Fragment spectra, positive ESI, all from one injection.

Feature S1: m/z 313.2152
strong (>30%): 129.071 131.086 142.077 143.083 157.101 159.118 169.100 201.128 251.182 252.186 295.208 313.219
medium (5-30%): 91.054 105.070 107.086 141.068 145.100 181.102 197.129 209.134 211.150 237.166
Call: Composition C21H29O2+; not identified further. It comes off at 226 s.
Structure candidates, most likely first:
- CC(=O)C1(O)CCC2C3C(O)CC4=CC(O)CCC4(C)C3CCC21C as [M+H-2H2O]+: 19%
- CC(=O)C1(O)CCC2C3CCC4=CC(O)CCC4(C)C3=CCC21C as [M+H-H2O]+: 10%
- something else: 71%

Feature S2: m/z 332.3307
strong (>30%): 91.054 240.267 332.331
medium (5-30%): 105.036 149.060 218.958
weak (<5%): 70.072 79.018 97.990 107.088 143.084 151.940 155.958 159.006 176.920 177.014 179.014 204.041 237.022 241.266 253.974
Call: Composition C23H42N+; not identified further. Likely class: Benzene and substituted derivatives. It comes off at 239 s.

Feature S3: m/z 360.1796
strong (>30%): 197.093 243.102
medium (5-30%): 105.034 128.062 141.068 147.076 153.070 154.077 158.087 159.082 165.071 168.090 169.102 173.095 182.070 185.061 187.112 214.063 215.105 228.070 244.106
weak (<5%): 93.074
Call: Composition C20H26NO5+; not identified further. It comes off at 208 s.

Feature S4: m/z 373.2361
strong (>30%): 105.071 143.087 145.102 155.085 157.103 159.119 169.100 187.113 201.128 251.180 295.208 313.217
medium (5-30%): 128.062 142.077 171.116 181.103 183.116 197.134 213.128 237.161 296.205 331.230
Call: Composition C23H33O4+; not identified further. It comes off at 226 s.

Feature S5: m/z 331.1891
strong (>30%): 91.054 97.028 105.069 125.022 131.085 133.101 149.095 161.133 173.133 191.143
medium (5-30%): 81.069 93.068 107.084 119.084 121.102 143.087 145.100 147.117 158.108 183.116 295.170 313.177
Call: Composition C20H27O4+; not identified further. Likely class: Prenol lipids. It comes off at 168 s.
Structure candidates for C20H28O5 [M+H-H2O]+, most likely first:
- C=C1CCC2C(C)(CO)C(O)CCC2(C)C1CC(=O)C1=CCOC1=O: 7%
- 14-Deoxy-11-oxoandrographolide, C=C1CCC2C(C)(CO)C(O)CCC2(C)C1C(=O)CC1=CCOC1=O: 3%
- something else: 90%

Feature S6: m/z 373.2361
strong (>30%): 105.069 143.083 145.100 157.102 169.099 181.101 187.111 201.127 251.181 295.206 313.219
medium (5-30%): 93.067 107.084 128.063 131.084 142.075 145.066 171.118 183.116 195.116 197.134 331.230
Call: Composition C23H33O4+; not identified further. It comes off at 228 s.

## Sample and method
Mass spectrometer: Maxis II HD Bruker q-TOF
Study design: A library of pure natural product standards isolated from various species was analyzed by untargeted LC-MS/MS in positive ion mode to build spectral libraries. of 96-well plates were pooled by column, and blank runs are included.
Run type: standard
Dataset: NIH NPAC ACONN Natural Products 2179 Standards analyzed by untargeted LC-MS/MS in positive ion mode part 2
